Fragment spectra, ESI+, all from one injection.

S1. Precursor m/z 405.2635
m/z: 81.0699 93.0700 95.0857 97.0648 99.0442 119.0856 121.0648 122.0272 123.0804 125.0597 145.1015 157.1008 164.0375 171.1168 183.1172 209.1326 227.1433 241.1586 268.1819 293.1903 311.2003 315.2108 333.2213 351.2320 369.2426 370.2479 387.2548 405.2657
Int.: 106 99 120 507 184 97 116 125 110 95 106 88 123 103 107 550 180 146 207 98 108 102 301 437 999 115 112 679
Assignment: The ion is C24H37O5+. Confidence 1.00. Eluted at 268 s.
Annotated peaks: 405.2657: precursor; 387.2548: C24H35O4+; 369.2426: C24H33O3+; 351.2320: C24H31O2+; 333.2213: C24H29O+; 315.2108: C24H27+; 311.2003: C21H27O2+; 293.1903: C21H25O+; 268.1819: C19H24O+•; 241.1586: C17H21O+; 227.1433: C16H19O+; 209.1326: C16H17+; 183.1172: C14H15+; 171.1168: C13H15+; 157.1008: C12H13+; 145.1015: C11H13+; 125.0597: C7H9O2+; 123.0804: C8H11O+; 121.0648: C8H9O+; 119.0856: C9H11+; 99.0442: C5H7O2+; 97.0648: C6H9O+; 95.0857: C7H11+; 93.0700: C7H9+; 81.0699: C6H9+

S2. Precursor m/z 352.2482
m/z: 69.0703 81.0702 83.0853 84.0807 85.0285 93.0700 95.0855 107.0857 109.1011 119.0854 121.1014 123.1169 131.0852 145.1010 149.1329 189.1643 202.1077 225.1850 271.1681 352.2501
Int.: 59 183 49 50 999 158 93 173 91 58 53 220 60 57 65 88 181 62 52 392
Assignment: The ion is C20H34NO4+. Likely class: Fatty Acyls. Confidence 0.99. Eluted at 279 s.
Annotated peaks: 352.2501: precursor; 271.1681: C18H23O2+; 225.1850: C14H25O2+; 202.1077: C9H16NO4+; 189.1643: C14H21+; 149.1329: C11H17+; 145.1010: C11H13+; 131.0852: C10H11+; 123.1169: C9H15+; 121.1014: C9H13+; 119.0854: C9H11+; 109.1011: C8H13+; 107.0857: C8H11+; 95.0855: C7H11+; 93.0700: C7H9+; 85.0285: C4H5O2+; 84.0807: C5H10N+; 83.0853: C6H11+; 81.0702: C6H9+; 69.0703: C5H9+

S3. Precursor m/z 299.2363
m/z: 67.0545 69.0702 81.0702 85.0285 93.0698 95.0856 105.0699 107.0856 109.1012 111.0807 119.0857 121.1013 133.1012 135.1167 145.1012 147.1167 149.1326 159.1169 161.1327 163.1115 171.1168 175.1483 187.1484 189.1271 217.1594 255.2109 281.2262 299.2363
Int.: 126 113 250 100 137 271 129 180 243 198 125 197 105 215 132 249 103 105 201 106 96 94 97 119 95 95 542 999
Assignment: The ion is C21H31O+. Likely class: Steroids and steroid derivatives. Confidence 1.00. Eluted at 282 s.
Annotated peaks: 299.2363: precursor; 281.2262: C21H29+; 255.2109: C19H27+; 217.1594: C15H21O+; 189.1271: C13H17O+; 187.1484: C14H19+; 175.1483: C13H19+; 171.1168: C13H15+; 163.1115: C11H15O+; 161.1327: C12H17+; 159.1169: C12H15+; 149.1326: C11H17+; 147.1167: C11H15+; 145.1012: C11H13+; 135.1167: C10H15+; 133.1012: C10H13+; 121.1013: C9H13+; 119.0857: C9H11+; 111.0807: C7H11O+; 109.1012: C8H13+; 107.0856: C8H11+; 105.0699: C8H9+; 95.0856: C7H11+; 93.0698: C7H9+; 81.0702: C6H9+; 69.0702: C5H9+; 67.0545: C5H7+

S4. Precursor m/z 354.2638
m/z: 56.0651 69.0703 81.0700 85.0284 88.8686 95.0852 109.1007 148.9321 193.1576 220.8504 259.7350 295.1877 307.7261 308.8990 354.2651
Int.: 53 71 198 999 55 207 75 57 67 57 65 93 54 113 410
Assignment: The ion is C20H36NO4+. Confidence 1.00. Eluted at 301 s.
Annotated peaks: 354.2651: precursor; 109.1007: C8H13+; 95.0852: C7H11+; 85.0284: C4H5O2+; 81.0700: C6H9+; 69.0703: C5H9+

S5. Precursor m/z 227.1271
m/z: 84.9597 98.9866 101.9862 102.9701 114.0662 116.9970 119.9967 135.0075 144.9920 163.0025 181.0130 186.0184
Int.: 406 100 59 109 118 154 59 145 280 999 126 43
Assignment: Unassigned. Eluted at 320 s.

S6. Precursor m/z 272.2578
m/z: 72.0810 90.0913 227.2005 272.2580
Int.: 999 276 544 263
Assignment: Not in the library, but it fragments like Lauryl diethanolamide (CCCCCCCCCCCC(=O)N(CCO)CCO) offset by -15.9949 = -O. (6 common, 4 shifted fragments) Formula C16H33NO2, [M+H]+. Suggests one oxygen fewer (a deoxy form). The formula is firmer than the structure. Eluted at 323 s.
Annotated peaks: 272.2580: precursor; 227.2005: C14H27O2+; 90.0913: C4H12NO+; 72.0810: C4H10N+

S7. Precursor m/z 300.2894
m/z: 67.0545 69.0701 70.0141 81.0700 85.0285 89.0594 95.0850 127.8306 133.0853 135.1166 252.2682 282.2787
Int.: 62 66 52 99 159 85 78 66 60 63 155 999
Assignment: Likely formula C18H37NO2 ([M+H]+, ion C18H38NO2+). Likely class: Organooxygen compounds. Confidence 0.98. Eluted at 348 s.
Annotated peaks: 282.2787: C18H36NO+; 252.2682: C17H34N+; 135.1166: C10H15+; 95.0850: C7H11+; 85.0285: C4H5O2+; 81.0700: C6H9+; 69.0701: C5H9+; 67.0545: C5H7+

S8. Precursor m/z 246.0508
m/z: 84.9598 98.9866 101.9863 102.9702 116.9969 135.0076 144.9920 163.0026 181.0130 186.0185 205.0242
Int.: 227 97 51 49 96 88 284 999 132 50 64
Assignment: No confident match or formula. Eluted at 355 s.

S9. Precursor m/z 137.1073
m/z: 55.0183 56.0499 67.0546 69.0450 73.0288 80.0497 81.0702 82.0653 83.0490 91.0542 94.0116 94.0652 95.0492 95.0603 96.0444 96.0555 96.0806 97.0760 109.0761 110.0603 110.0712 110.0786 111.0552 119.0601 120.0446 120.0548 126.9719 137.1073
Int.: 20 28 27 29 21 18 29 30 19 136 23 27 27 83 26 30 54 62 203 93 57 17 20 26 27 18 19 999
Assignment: Likely formula C8H12N2 ([M+H]+, ion C8H13N2+). Confidence 0.95. Eluted at 514 s.
Annotated peaks: 137.1073: precursor; 109.0761: C6H9N2+; 97.0760: C5H9N2+; 96.0806: C6H10N+; 95.0603: C5H7N2+; 94.0652: C6H8N+; 91.0542: C7H7+; 82.0653: C5H8N+; 81.0702: C6H9+; 80.0497: C5H6N+; 69.0450: C3H5N2+; 67.0546: C5H7+; 56.0499: C3H6N+
Structure candidates, most likely first: 0.10 Milameline, CON=CC1=CCCN(C)C1 as [M+H-H2O]+; 0.09 6,7,8,9-tetrahydro-4H-pyrido[1,2-a]pyrimidine, C1=CN=C2CCCCN2C1 as [M+H]+; 0.07 5-methyl-1,2,3,4-tetrahydropyrrolo[1,2-b]pyridazine, Cc1ccn2c1CCCN2 as [M+H]+; 0.74 not listed

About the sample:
Sample origin: Homo sapiens
Mass spectrometer: Q Exactive
Sample metadata: method: C18 RP-UHPLC, positive mode, Q Exactive; material: urine
Title: IIN - Seed Urine Data
Repository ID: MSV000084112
